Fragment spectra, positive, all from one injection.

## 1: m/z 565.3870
strong (>30%): 565.389 [C36H53O5+ precursor] 533.277 509.325 [C32H45O5+ (loss of C4H8)] 497.327 479.315 [C31H43O4+ (loss of C5H10O)] 441.263 [C27H37O5+] 425.268 [C27H37O4+] 423.252 [C27H35O4+] 373.200 [C22H29O5+] 361.200 [C21H29O5+] 357.205 [C22H29O4+] 355.189 [C22H27O4+] 345.206 [C21H29O4+] 339.195 [C22H27O3+] 307.153 [C17H23O5+] 293.138 [C16H21O5+] 291.159 [C17H23O4+] 289.143 [C17H21O4+] 271.205 [C19H27O+] 135.117 [C10H15+] 109.101 [C8H13+] 95.085 [C7H11+]
ID: Composition C36H53O5+; not identified further. Class: Prenol lipids. It comes off at 790 s.

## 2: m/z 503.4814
strong (>30%): 503.482 [C34H63O2+ precursor] 485.471 [C34H61O+ (loss of H2O)]
medium (5-30%): 467.461 [C34H59+ (loss of 2 H2O)] 135.117 [C10H15+] 123.117 [C9H15+] 121.101 [C9H13+] 109.101 [C8H13+] 97.101 [C7H13+] 95.085 [C7H11+]
weak (<5%): 475.486 373.346 175.148 [C13H19+] 165.164 163.148 [C12H19+] 161.132 151.148 [C11H19+] 149.132 [C11H17+] 147.117 137.132 [C10H17+] 125.132 111.117 [C8H15+] 107.085 [C8H11+]
ID: Composition C34H63O2+; not identified further. Class: Fatty Acyls. It comes off at 791 s.

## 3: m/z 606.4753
strong (>30%): 588.465 [C33H66NO5S+ (loss of H2O)] 352.251 [C17H38NO4S+] 334.241 [C17H36NO3S+]
medium (5-30%): 348.256 [C18H38NO3S+] 272.258 [C16H34NO2+] 124.006 [C2H6NO3S+]
weak (<5%): 570.454 366.267 354.250 353.254 336.237 335.244 252.269 137.132 123.117 109.101 97.101 95.085
ID: Ion formula probably C33H68NO6S+. It comes off at 799 s.

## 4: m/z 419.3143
strong (>30%): 149.023 [C8H5O3+]
medium (5-30%): 419.317 [C26H43O4+ precursor] 238.967 167.034 [C8H7O4+] 153.054 [C8H9O3+] 123.117 [C9H15+] 109.101 [C8H13+] 95.085 [C7H11+]
weak (<5%): 402.239 401.378 321.045 256.979 252.984 149.133 147.117 137.132 135.117 [C10H15+] 133.101 121.101 [C9H13+] 111.116 107.085 97.101
ID: C26H43O4+; most likely C26H42O4 as [M+H]+. No structure assigned. It comes off at 802 s.
Ranked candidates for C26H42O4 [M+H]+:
- 2-(16-methylheptadecoxycarbonyl)benzoic acid, CC(C)CCCCCCCCCCCCCCCOC(=O)c1ccccc1C(=O)O, p=0.06
- 2-octadecoxycarbonylbenzoic acid, CCCCCCCCCCCCCCCCCCOC(=O)c1ccccc1C(=O)O, p=0.04
- 2-octadecan-2-yloxycarbonylbenzoic acid, CCCCCCCCCCCCCCCCC(C)OC(=O)c1ccccc1C(=O)O, p=0.03
- something else, p=0.87

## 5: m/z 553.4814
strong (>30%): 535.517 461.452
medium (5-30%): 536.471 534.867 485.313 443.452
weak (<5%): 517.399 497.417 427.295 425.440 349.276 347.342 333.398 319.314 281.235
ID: Unassigned. It comes off at 809 s.

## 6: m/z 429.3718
strong (>30%): 429.372 [C29H49O2+ precursor] 411.362 [C29H47O+ (loss of H2O)] 341.017
medium (5-30%): 393.351 [C29H45+ (loss of 2 H2O)] 359.028 271.205 [C19H27O+] 267.071 265.055 263.075 249.060 229.158 [C16H21O+] 217.158 [C15H21O+] 196.992 180.997 177.127 [C12H17O+] 175.111 [C12H15O+] 165.091 [C10H13O2+] 149.096 [C10H13O+] 149.045 109.101 [C8H13+] 97.064 [C6H9O+] 95.085 [C7H11+]
ID: Composition C29H49O2+; not identified further. It comes off at 812 s.

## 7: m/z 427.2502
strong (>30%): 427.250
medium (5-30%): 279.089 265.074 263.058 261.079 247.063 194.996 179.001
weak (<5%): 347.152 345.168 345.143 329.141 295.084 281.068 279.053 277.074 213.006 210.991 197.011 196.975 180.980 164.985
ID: No annotation. It comes off at 814 s.

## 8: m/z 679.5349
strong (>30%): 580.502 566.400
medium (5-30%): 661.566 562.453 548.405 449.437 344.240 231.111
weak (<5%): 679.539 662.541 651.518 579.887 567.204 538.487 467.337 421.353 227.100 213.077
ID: Unknown. It comes off at 825 s.

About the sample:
Source given for the study: soil microbial community
Instrument: LTQ Orbitrap Velos Pro
Study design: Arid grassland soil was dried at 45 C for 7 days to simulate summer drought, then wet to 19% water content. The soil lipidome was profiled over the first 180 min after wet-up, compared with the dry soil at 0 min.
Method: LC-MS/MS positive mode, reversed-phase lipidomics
Material: arid grassland soil
Treatment: rewetting with water to 19% gravimetric water
Time: 180 min after wet-up
Study: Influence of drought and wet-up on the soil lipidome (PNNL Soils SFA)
Keywords: soil lipidomics, drought, wet-up
